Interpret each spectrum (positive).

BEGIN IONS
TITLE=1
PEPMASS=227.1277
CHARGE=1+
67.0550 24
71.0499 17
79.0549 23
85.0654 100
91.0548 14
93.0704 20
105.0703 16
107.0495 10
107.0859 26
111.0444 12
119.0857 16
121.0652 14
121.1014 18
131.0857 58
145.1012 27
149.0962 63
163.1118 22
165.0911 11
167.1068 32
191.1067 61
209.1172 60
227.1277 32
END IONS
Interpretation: [M+H]+ of C12H18O4. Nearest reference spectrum 12-hydroxyjasmonic acid, C1(CC=CCCO)C(=O)CCC1CC(=O)O; the fit is partial, so an isomer is as likely. CE 27.5.
Peaks:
79.0549 = C6H7+
85.0654 = C5H9O+
91.0548 = C7H7+
93.0704 = C7H9+
105.0703 = C8H9+
107.0495 = C7H7O+
107.0859 = C8H11+
111.0444 = C6H7O2+
119.0857 = C9H11+
121.0652 = C8H9O+
121.1014 = C9H13+
131.0857 = C10H11+ (loss of C2H8O4)
145.1012 = C11H13+ (loss of CH6O4)
149.0962 = C10H13O+ (loss of C2H6O3)
163.1118 = C11H15O+ (loss of CH2O2 + H2O)
165.0911 = C10H13O2+ (loss of C2H6O2)
167.1068 = C10H15O2+ (loss of C2H4O2)
191.1067 = C12H15O2+ (loss of 2 H2O)
209.1172 = C12H17O3+ (loss of H2O)
227.1277 = precursor

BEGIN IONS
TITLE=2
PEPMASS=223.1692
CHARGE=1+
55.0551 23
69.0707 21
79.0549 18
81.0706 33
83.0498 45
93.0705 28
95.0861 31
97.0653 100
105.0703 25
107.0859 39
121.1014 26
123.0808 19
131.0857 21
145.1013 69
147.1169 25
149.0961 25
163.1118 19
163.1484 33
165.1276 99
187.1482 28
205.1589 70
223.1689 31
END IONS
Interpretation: The ion is C14H23O2+. Confidence 1.00. CE 27.5.
Peaks:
55.0551 = C4H7+
69.0707 = C5H9+
79.0549 = C6H7+
81.0706 = C6H9+
83.0498 = C5H7O+
93.0705 = C7H9+
95.0861 = C7H11+
97.0653 = C6H9O+
105.0703 = C8H9+
107.0859 = C8H11+
121.1014 = C9H13+
123.0808 = C8H11O+
145.1013 = C11H13+ (loss of C3H10O2)
147.1169 = C11H15+ (loss of C3H8O2)
149.0961 = C10H13O+ (loss of C4H10O)
163.1118 = C11H15O+ (loss of C3H8O)
163.1484 = C12H19+ (loss of C2H4O2)
165.1276 = C11H17O+ (loss of C3H6O)
187.1482 = C14H19+ (loss of 2 H2O)
205.1589 = C14H21O+ (loss of H2O)
223.1689 = precursor

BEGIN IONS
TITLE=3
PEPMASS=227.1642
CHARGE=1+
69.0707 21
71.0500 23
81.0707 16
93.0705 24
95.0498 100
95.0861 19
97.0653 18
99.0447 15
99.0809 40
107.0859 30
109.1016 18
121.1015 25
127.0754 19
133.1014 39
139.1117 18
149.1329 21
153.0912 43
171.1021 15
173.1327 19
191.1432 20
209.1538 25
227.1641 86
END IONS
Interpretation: Ion C13H23O3+, likely [M+H]+ of C13H22O3; structure open. Confidence 0.93. CE 27.5.
Peaks:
69.0707 = C5H9+
71.0500 = C4H7O+
81.0707 = C6H9+
93.0705 = C7H9+
95.0498 = C6H7O+
95.0861 = C7H11+
97.0653 = C6H9O+
99.0447 = C5H7O2+
99.0809 = C6H11O+
107.0859 = C8H11+
109.1016 = C8H13+
121.1015 = C9H13+
127.0754 = C7H11O2+
133.1014 = C10H13+ (loss of C3H10O3)
139.1117 = C9H15O+ (loss of C4H8O2)
149.1329 = C11H17+ (loss of C2H6O3)
153.0912 = C9H13O2+ (loss of C4H10O)
171.1021 = C9H15O3+ (loss of C4H8)
173.1327 = C13H17+ (loss of 3 H2O)
191.1432 = C13H19O+ (loss of 2 H2O)
209.1538 = C13H21O2+ (loss of H2O)
227.1641 = precursor

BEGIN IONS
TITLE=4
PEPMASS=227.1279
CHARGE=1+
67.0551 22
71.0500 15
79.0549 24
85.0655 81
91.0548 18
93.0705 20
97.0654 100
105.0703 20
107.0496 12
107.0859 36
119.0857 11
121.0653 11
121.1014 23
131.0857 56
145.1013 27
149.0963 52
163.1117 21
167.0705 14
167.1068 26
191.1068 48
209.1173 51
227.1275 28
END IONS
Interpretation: Tentative: 12-hydroxyjasmonic acid (C12H18O4, [M+H]+), O=C(O)CC1CCC(=O)C1CC=CCCO, or a close isomer. CE 27.5.
Peaks:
79.0549 = C6H7+
85.0655 = C5H9O+
91.0548 = C7H7+
93.0705 = C7H9+
97.0654 = C6H9O+
105.0703 = C8H9+
107.0496 = C7H7O+
107.0859 = C8H11+
119.0857 = C9H11+
121.0653 = C8H9O+
121.1014 = C9H13+
131.0857 = C10H11+ (loss of C2H8O4)
145.1013 = C11H13+ (loss of CH6O4)
149.0963 = C10H13O+ (loss of C2H6O3)
163.1117 = C11H15O+ (loss of CH2O2 + H2O)
167.0705 = C9H11O3+ (loss of C3H8O)
167.1068 = C10H15O2+ (loss of C2H4O2)
191.1068 = C12H15O2+ (loss of 2 H2O)
209.1173 = C12H17O3+ (loss of H2O)
227.1275 = precursor

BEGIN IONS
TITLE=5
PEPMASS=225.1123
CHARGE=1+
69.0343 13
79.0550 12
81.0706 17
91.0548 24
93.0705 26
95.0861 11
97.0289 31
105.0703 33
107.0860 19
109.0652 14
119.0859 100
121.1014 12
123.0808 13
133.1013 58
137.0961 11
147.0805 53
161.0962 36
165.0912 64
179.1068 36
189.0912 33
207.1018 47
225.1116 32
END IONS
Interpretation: The ion is C12H17O4+. Confidence 1.00. CE 27.5.
Peaks:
69.0343 = C4H5O+
79.0550 = C6H7+
81.0706 = C6H9+
91.0548 = C7H7+
93.0705 = C7H9+
95.0861 = C7H11+
97.0289 = C5H5O2+
105.0703 = C8H9+
107.0860 = C8H11+
109.0652 = C7H9O+
119.0859 = C9H11+
121.1014 = C9H13+
123.0808 = C8H11O+
133.1013 = C10H13+ (loss of C2H4O4)
137.0961 = C9H13O+ (loss of C3H4O3)
147.0805 = C10H11O+ (loss of C2H6O3)
161.0962 = C11H13O+ (loss of CH2O2 + H2O)
165.0912 = C10H13O2+ (loss of C2H4O2)
179.1068 = C11H15O2+ (loss of CH2O2)
189.0912 = C12H13O2+ (loss of 2 H2O)
207.1018 = C12H15O3+ (loss of H2O)
225.1116 = precursor

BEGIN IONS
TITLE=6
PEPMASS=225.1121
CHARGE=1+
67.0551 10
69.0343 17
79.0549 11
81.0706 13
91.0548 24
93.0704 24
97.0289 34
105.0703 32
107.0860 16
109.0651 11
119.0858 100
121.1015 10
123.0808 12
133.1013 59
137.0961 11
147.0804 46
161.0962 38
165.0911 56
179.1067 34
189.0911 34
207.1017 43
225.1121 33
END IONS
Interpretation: The ion is C12H17O4+. Confidence 1.00. CE 27.5.
Peaks:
67.0551 = C5H7+
69.0343 = C4H5O+
79.0549 = C6H7+
81.0706 = C6H9+
91.0548 = C7H7+
93.0704 = C7H9+
97.0289 = C5H5O2+
105.0703 = C8H9+
107.0860 = C8H11+
109.0651 = C7H9O+
119.0858 = C9H11+
121.1015 = C9H13+
123.0808 = C8H11O+
133.1013 = C10H13+ (loss of C2H4O4)
137.0961 = C9H13O+ (loss of C3H4O3)
147.0804 = C10H11O+ (loss of C2H6O3)
161.0962 = C11H13O+ (loss of CH2O2 + H2O)
165.0911 = C10H13O2+ (loss of C2H4O2)
179.1067 = C11H15O2+ (loss of CH2O2)
189.0911 = C12H13O2+ (loss of 2 H2O)
207.1017 = C12H15O3+ (loss of H2O)
225.1121 = precursor

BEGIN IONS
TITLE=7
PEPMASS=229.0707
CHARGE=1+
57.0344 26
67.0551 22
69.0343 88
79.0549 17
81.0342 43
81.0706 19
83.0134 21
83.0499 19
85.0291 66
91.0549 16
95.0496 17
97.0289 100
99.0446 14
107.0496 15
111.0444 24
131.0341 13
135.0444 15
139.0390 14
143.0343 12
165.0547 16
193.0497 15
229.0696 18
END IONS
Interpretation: The ion is C10H13O6+. Confidence 0.99. CE 27.5.
Peaks:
57.0344 = C3H5O+
67.0551 = C5H7+
69.0343 = C4H5O+
79.0549 = C6H7+
81.0342 = C5H5O+
81.0706 = C6H9+
83.0134 = C4H3O2+
83.0499 = C5H7O+
85.0291 = C4H5O2+
91.0549 = C7H7+
95.0496 = C6H7O+
97.0289 = C5H5O2+
99.0446 = C5H7O2+
107.0496 = C7H7O+
111.0444 = C6H7O2+
131.0341 = C5H7O4+ (loss of C5H6O2)
135.0444 = C8H7O2+ (loss of C2H6O4)
139.0390 = C7H7O3+ (loss of C3H6O3)
143.0343 = C6H7O4+ (loss of C4H6O2)
165.0547 = C9H9O3+ (loss of CH2O2 + H2O)
193.0497 = C10H9O4+ (loss of 2 H2O)
229.0696 = precursor

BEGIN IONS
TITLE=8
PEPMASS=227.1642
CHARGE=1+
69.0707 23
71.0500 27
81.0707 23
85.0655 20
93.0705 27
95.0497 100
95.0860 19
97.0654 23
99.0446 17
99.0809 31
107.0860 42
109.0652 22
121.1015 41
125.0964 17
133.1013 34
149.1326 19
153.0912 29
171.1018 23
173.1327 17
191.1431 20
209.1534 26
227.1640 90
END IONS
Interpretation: Ion C13H23O3+, likely [M+H]+ of C13H22O3; structure open. Confidence 0.93. CE 27.5.
Peaks:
69.0707 = C5H9+
71.0500 = C4H7O+
81.0707 = C6H9+
85.0655 = C5H9O+
93.0705 = C7H9+
95.0497 = C6H7O+
95.0860 = C7H11+
97.0654 = C6H9O+
99.0446 = C5H7O2+
99.0809 = C6H11O+
107.0860 = C8H11+
109.0652 = C7H9O+
121.1015 = C9H13+
125.0964 = C8H13O+
133.1013 = C10H13+ (loss of C3H10O3)
149.1326 = C11H17+ (loss of C2H6O3)
153.0912 = C9H13O2+ (loss of C4H10O)
171.1018 = C9H15O3+ (loss of C4H8)
173.1327 = C13H17+ (loss of 3 H2O)
191.1431 = C13H19O+ (loss of 2 H2O)
209.1534 = C13H21O2+ (loss of H2O)
227.1640 = precursor

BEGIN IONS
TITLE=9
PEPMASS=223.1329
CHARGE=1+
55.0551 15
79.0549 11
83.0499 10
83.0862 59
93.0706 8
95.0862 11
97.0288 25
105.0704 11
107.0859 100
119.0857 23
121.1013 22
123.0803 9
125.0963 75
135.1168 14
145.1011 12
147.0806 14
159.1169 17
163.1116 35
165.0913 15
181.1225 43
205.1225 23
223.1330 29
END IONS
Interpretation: The ion is C13H19O3+. Confidence 1.00. CE 27.5.
Peaks:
55.0551 = C4H7+
79.0549 = C6H7+
83.0499 = C5H7O+
83.0862 = C6H11+
93.0706 = C7H9+
95.0862 = C7H11+
97.0288 = C5H5O2+
105.0704 = C8H9+
107.0859 = C8H11+
119.0857 = C9H11+
121.1013 = C9H13+
123.0803 = C8H11O+
125.0963 = C8H13O+ (loss of C5H6O2)
135.1168 = C10H15+ (loss of C3H4O3)
145.1011 = C11H13+ (loss of C2H6O3)
147.0806 = C10H11O+ (loss of C3H8O2)
159.1169 = C12H15+ (loss of CH2O2 + H2O)
163.1116 = C11H15O+ (loss of C2H4O2)
165.0913 = C10H13O2+ (loss of C3H6O)
181.1225 = C11H17O2+ (loss of C2H2O)
205.1225 = C13H17O2+ (loss of H2O)
223.1330 = precursor

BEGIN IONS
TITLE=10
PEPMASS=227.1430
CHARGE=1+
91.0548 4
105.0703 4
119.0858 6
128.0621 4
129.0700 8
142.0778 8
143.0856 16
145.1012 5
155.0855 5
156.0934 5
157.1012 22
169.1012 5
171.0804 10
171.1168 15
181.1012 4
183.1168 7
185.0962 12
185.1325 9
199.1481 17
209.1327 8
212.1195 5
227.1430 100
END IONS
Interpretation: The ion is C16H19O+. Confidence 0.99. CE 27.5.
Peaks:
91.0548 = C7H7+
105.0703 = C8H9+
119.0858 = C9H11+
128.0621 = C10H8+•
129.0700 = C10H9+ (loss of C6H10O)
142.0778 = C11H10+•
143.0856 = C11H11+ (loss of C5H8O)
145.1012 = C11H13+ (loss of C5H6O)
155.0855 = C12H11+ (loss of C4H8O)
156.0934 = C12H12+•
157.1012 = C12H13+ (loss of C4H6O)
169.1012 = C13H13+ (loss of C3H6O)
171.0804 = C12H11O+ (loss of C4H8)
171.1168 = C13H15+ (loss of C3H4O)
181.1012 = C14H13+ (loss of C2H6O)
183.1168 = C14H15+ (loss of C2H4O)
185.0962 = C13H13O+ (loss of C3H6)
185.1325 = C14H17+ (loss of C2H2O)
199.1481 = C15H19+ (loss of CO)
209.1327 = C16H17+ (loss of H2O)
212.1195 = C15H16O+•
227.1430 = precursor

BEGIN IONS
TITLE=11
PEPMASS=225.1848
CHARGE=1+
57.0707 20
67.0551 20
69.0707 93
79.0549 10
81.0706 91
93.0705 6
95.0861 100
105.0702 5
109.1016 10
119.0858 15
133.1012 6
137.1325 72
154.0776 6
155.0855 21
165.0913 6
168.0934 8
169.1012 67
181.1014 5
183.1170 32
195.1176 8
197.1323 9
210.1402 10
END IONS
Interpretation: The ion is C14H25O2+. Confidence 0.99. CE 27.5.
Peaks:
57.0707 = C4H9+
67.0551 = C5H7+
69.0707 = C5H9+
79.0549 = C6H7+
81.0706 = C6H9+
93.0705 = C7H9+
95.0861 = C7H11+
105.0702 = C8H9+
109.1016 = C8H13+
119.0858 = C9H11+
137.1325 = C10H17+ (loss of C4H8O2)

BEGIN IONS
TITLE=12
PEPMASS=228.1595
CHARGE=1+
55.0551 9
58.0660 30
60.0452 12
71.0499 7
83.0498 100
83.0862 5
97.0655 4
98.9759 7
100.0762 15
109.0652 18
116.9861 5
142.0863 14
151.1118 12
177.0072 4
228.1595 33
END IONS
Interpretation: The ion is C12H22NO3+. Confidence 0.98. CE 27.5.
Peaks:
55.0551 = C4H7+
58.0660 = C3H8N+
60.0452 = C2H6NO+
71.0499 = C4H7O+
83.0498 = C5H7O+
83.0862 = C6H11+
97.0655 = C6H9O+
100.0762 = C5H10NO+
109.0652 = C7H9O+
142.0863 = C7H12NO2+ (loss of C5H10O)
151.1118 = C10H15O+ (loss of C2H7NO2)
228.1595 = precursor

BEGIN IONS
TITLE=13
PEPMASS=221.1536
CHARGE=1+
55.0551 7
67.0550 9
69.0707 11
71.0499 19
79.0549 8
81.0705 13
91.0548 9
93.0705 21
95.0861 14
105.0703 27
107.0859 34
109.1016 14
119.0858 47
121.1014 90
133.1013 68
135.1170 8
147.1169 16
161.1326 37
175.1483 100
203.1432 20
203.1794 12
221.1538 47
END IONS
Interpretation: The ion is C14H21O2+. Confidence 1.00. CE 27.5.
Peaks:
55.0551 = C4H7+
67.0550 = C5H7+
69.0707 = C5H9+
71.0499 = C4H7O+
79.0549 = C6H7+
81.0705 = C6H9+
91.0548 = C7H7+
93.0705 = C7H9+
95.0861 = C7H11+
105.0703 = C8H9+
107.0859 = C8H11+
109.1016 = C8H13+
119.0858 = C9H11+
121.1014 = C9H13+
133.1013 = C10H13+ (loss of C4H8O2)
135.1170 = C10H15+ (loss of C4H6O2)
147.1169 = C11H15+ (loss of C3H6O2)
161.1326 = C12H17+ (loss of C2H4O2)
175.1483 = C13H19+ (loss of CH2O2)
203.1432 = C14H19O+ (loss of H2O)
221.1538 = precursor

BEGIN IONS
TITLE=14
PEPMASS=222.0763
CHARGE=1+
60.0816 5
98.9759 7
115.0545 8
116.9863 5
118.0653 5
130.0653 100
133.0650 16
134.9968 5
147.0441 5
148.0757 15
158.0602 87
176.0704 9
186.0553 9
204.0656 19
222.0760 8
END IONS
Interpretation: Ion C11H12NO4+, likely [M+H]+ of C11H11NO4; structure open. Confidence 0.94. CE 27.5.
Peaks:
115.0545 = C9H7+
118.0653 = C8H8N+
130.0653 = C9H8N+ (loss of C2H4O4)
133.0650 = C9H9O+ (loss of C2H3NO3)
147.0441 = C9H7O2+ (loss of C2H5NO2)
148.0757 = C9H10NO+ (loss of C2H2O3)
158.0602 = C10H8NO+ (loss of CH2O2 + H2O)
176.0704 = C10H10NO2+ (loss of CH2O2)
186.0553 = C11H8NO2+ (loss of 2 H2O)
204.0656 = C11H10NO3+ (loss of H2O)
222.0760 = precursor

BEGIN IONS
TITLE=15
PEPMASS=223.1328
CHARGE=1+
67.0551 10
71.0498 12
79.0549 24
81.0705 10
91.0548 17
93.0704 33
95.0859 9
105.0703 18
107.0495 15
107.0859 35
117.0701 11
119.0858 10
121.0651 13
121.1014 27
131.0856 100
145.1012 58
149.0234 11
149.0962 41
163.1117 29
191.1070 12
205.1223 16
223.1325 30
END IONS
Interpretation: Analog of Methyl jasmonate (CCC=CCC1C(=O)CCC1CC(=O)OC); mass difference -2.0157, -H2. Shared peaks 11, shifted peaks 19. Ion C13H19O3+, neutral C13H18O3. Reads as two fewer hydrogens (one more ring or double bond). The link is tentative. CE 27.5.
Peaks:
67.0551 = C5H7+
71.0498 = C4H7O+
79.0549 = C6H7+
81.0705 = C6H9+
91.0548 = C7H7+
93.0704 = C7H9+
95.0859 = C7H11+
105.0703 = C8H9+
107.0495 = C7H7O+
107.0859 = C8H11+
117.0701 = C9H9+
119.0858 = C9H11+
121.0651 = C8H9O+
121.1014 = C9H13+
131.0856 = C10H11+ (loss of C3H8O3)
145.1012 = C11H13+ (loss of C2H6O3)
149.0962 = C10H13O+ (loss of C3H6O2)
163.1117 = C11H15O+ (loss of C2H4O2)
191.1070 = C12H15O2+ (loss of CH4O)
205.1223 = C13H17O2+ (loss of H2O)
223.1325 = precursor

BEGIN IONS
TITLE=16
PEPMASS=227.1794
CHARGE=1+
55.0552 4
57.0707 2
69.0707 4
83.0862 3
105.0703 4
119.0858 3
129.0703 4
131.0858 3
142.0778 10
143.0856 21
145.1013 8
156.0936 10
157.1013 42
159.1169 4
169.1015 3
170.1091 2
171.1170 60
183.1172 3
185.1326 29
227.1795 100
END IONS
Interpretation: The ion is C17H23+. Confidence 1.00. CE 27.5.
Peaks:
55.0552 = C4H7+
57.0707 = C4H9+
69.0707 = C5H9+
83.0862 = C6H11+
105.0703 = C8H9+
119.0858 = C9H11+
129.0703 = C10H9+ (loss of C7H14)
131.0858 = C10H11+ (loss of C7H12)
142.0778 = C11H10+•
143.0856 = C11H11+ (loss of C6H12)
145.1013 = C11H13+ (loss of C6H10)
156.0936 = C12H12+•
157.1013 = C12H13+ (loss of C5H10)
159.1169 = C12H15+ (loss of C5H8)
169.1015 = C13H13+ (loss of C4H10)
171.1170 = C13H15+ (loss of C4H8)
183.1172 = C14H15+ (loss of C3H8)
185.1326 = C14H17+ (loss of C3H6)
227.1795 = precursor

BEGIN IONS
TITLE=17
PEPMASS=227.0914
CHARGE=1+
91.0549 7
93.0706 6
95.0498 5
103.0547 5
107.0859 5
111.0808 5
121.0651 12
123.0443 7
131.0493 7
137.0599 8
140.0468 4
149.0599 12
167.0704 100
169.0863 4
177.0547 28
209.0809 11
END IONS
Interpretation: The ion is C11H15O5+. Confidence 1.00. CE 27.5.
Peaks:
91.0549 = C7H7+
93.0706 = C7H9+
95.0498 = C6H7O+
103.0547 = C8H7+
107.0859 = C8H11+
111.0808 = C7H11O+
121.0651 = C8H9O+
123.0443 = C7H7O2+
131.0493 = C9H7O+ (loss of C2H8O4)
137.0599 = C8H9O2+ (loss of C3H6O3)
149.0599 = C9H9O2+ (loss of C2H6O3)
167.0704 = C9H11O3+ (loss of C2H4O2)
169.0863 = C9H13O3+ (loss of C2H2O2)
177.0547 = C10H9O3+ (loss of CH6O2)
209.0809 = C11H13O4+ (loss of H2O)

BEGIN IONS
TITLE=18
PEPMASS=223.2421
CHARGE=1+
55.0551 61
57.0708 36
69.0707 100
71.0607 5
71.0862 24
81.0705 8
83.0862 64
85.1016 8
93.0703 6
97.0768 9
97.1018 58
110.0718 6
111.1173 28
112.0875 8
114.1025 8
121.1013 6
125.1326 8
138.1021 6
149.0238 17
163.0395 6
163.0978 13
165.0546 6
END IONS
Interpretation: The ion is C16H31+. Confidence 1.00. CE 27.5.
Peaks:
55.0551 = C4H7+
57.0708 = C4H9+
69.0707 = C5H9+
71.0862 = C5H11+
81.0705 = C6H9+
83.0862 = C6H11+
85.1016 = C6H13+
97.1018 = C7H13+
111.1173 = C8H15+
125.1326 = C9H17+ (loss of C7H14)

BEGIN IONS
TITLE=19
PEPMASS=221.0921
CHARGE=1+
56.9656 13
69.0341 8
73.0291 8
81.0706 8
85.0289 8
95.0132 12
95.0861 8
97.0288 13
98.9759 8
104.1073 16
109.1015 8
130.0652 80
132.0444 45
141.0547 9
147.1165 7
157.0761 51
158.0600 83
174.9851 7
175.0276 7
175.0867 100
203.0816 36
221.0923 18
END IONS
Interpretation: Ion C11H13N2O3+, likely [M+H]+ of C11H12N2O3; structure open. Confidence 0.93. CE 27.5.
Possible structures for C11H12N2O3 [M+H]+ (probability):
Oxindolylalanine, NC(CC1C(=O)Nc2ccccc21)C(=O)O 35%
2-amino-3-(3-hydroxyindol-3-yl)propanoic acid, NC(CC1(O)C=Nc2ccccc21)C(=O)O 6%
O=CC1CC2(O)c3ccccc3NC2(O)N1 6%
O=C(O)C1CC2c3ccccc3NOC2N1 3%
something else 50%
Peaks:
69.0341 = C4H5O+
73.0291 = C3H5O2+
81.0706 = C6H9+
85.0289 = C4H5O2+
95.0132 = C5H3O2+
95.0861 = C7H11+
97.0288 = C5H5O2+
109.1015 = C8H13+
130.0652 = C9H8N+ (loss of C2H5NO3)
132.0444 = C8H6NO+ (loss of C3H7NO2)
141.0547 = C7H9O3+ (loss of C4H4N2)
157.0761 = C10H9N2+ (loss of CH2O2 + H2O)
158.0600 = C10H8NO+ (loss of CH5NO2)
175.0867 = C10H11N2O+ (loss of CH2O2)
203.0816 = C11H11N2O2+ (loss of H2O)
221.0923 = precursor

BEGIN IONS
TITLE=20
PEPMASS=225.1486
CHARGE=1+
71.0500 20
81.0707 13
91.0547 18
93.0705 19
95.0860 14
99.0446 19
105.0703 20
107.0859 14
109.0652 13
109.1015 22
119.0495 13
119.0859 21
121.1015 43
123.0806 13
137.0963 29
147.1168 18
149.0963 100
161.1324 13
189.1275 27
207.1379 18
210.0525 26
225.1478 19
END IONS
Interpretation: The ion is C13H21O3+. Confidence 1.00. CE 27.5.
Peaks:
71.0500 = C4H7O+
81.0707 = C6H9+
91.0547 = C7H7+
93.0705 = C7H9+
95.0860 = C7H11+
99.0446 = C5H7O2+
105.0703 = C8H9+
107.0859 = C8H11+
109.0652 = C7H9O+
109.1015 = C8H13+
119.0495 = C8H7O+
119.0859 = C9H11+
121.1015 = C9H13+
123.0806 = C8H11O+
137.0963 = C9H13O+ (loss of C4H8O2)
147.1168 = C11H15+ (loss of C2H6O3)
149.0963 = C10H13O+ (loss of C3H8O2)
161.1324 = C12H17+ (loss of CH2O2 + H2O)
189.1275 = C13H17O+ (loss of 2 H2O)
207.1379 = C13H19O2+ (loss of H2O)
225.1478 = precursor

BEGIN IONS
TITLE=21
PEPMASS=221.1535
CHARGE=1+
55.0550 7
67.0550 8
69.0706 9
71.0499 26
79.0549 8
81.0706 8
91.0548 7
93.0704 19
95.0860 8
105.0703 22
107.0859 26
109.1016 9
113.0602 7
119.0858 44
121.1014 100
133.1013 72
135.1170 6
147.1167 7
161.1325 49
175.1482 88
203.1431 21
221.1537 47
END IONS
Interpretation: Ion C14H21O2+, likely [M+H]+ of C14H20O2; structure open. Confidence 0.82. CE 27.5.
Peaks:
55.0550 = C4H7+
67.0550 = C5H7+
69.0706 = C5H9+
71.0499 = C4H7O+
79.0549 = C6H7+
81.0706 = C6H9+
91.0548 = C7H7+
93.0704 = C7H9+
95.0860 = C7H11+
105.0703 = C8H9+
107.0859 = C8H11+
109.1016 = C8H13+
113.0602 = C6H9O2+
119.0858 = C9H11+
121.1014 = C9H13+
133.1013 = C10H13+ (loss of C4H8O2)
135.1170 = C10H15+ (loss of C4H6O2)
147.1167 = C11H15+ (loss of C3H6O2)
161.1325 = C12H17+ (loss of C2H4O2)
175.1482 = C13H19+ (loss of CH2O2)
203.1431 = C14H19O+ (loss of H2O)
221.1537 = precursor

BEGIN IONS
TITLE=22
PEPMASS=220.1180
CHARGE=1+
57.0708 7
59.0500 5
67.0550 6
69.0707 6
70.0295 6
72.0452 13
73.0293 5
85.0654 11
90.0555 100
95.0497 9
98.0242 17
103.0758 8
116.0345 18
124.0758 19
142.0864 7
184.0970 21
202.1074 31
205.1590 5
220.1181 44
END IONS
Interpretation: Level 2: pantothenic acid | C9H17NO5 | [M+H]+ | C(O)C(C)(C)C(O)C(=O)NCCC(=O)O. CE 27.5.
Peaks:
57.0708 = C4H9+
59.0500 = C3H7O+
67.0550 = C5H7+
69.0707 = C5H9+
70.0295 = C3H4NO+
72.0452 = C3H6NO+
73.0293 = C3H5O2+
85.0654 = C5H9O+
90.0555 = C3H8NO2+
95.0497 = C6H7O+
98.0242 = C4H4NO2+
103.0758 = C5H11O2+ (piece *C(O)C(C)(C)CO)
116.0345 = C4H6NO3+ (piece *C(=O)NCCC(=O)O)
124.0758 = C7H10NO+ (loss of C2H8O4)
142.0864 = C7H12NO2+ (loss of C2H6O3)
184.0970 = C9H14NO3+ (loss of 2 H2O)
202.1074 = C9H16NO4+ (loss of H2O)
220.1181 = precursor

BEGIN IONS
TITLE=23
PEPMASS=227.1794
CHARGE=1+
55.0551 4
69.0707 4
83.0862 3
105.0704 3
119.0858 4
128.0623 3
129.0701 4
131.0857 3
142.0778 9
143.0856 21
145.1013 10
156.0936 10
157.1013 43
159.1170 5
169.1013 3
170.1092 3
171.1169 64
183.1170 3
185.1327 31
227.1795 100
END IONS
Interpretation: The ion is C17H23+. Confidence 0.98. CE 27.5.
Peaks:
55.0551 = C4H7+
69.0707 = C5H9+
83.0862 = C6H11+
105.0704 = C8H9+
119.0858 = C9H11+
129.0701 = C10H9+ (loss of C7H14)
131.0857 = C10H11+ (loss of C7H12)
142.0778 = C11H10+•
143.0856 = C11H11+ (loss of C6H12)
145.1013 = C11H13+ (loss of C6H10)
156.0936 = C12H12+•
157.1013 = C12H13+ (loss of C5H10)
159.1170 = C12H15+ (loss of C5H8)
169.1013 = C13H13+ (loss of C4H10)
171.1169 = C13H15+ (loss of C4H8)
183.1170 = C14H15+ (loss of C3H8)
185.1327 = C14H17+ (loss of C3H6)
227.1795 = precursor

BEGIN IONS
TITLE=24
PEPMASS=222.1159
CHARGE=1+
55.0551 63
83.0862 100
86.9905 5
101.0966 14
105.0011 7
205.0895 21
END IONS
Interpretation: The ion is C9H20NO3S+. Confidence 0.99. CE 27.5.
Peaks:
55.0551 = C4H7+
83.0862 = C6H11+
86.9905 = C3H3OS+
101.0966 = C6H13O+
105.0011 = C3H5O2S+
205.0895 = C9H17O3S+ (loss of NH3)

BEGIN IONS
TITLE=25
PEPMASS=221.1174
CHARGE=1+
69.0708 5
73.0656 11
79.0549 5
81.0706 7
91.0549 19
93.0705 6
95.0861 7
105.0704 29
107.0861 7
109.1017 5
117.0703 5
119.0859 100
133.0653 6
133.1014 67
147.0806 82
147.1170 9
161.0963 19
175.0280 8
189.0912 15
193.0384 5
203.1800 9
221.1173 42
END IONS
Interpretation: The ion is C13H17O3+. Confidence 1.00. CE 27.5.
Peaks:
69.0708 = C5H9+
73.0656 = C4H9O+
79.0549 = C6H7+
81.0706 = C6H9+
91.0549 = C7H7+
93.0705 = C7H9+
95.0861 = C7H11+
105.0704 = C8H9+
107.0861 = C8H11+
109.1017 = C8H13+
117.0703 = C9H9+
119.0859 = C9H11+
133.0653 = C9H9O+ (loss of C4H8O2)
133.1014 = C10H13+ (loss of C3H4O3)
147.0806 = C10H11O+ (loss of C3H6O2)
147.1170 = C11H15+ (loss of C2H2O3)
161.0963 = C11H13O+ (loss of C2H4O2)
189.0912 = C12H13O2+ (loss of CH4O)
221.1173 = precursor

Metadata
Organism listed for the study: Solidago canadensis
Acquired on: Q Exactive
Study: Reference metabolome of Solidago canadensis, several tissues, redundant spectra removed
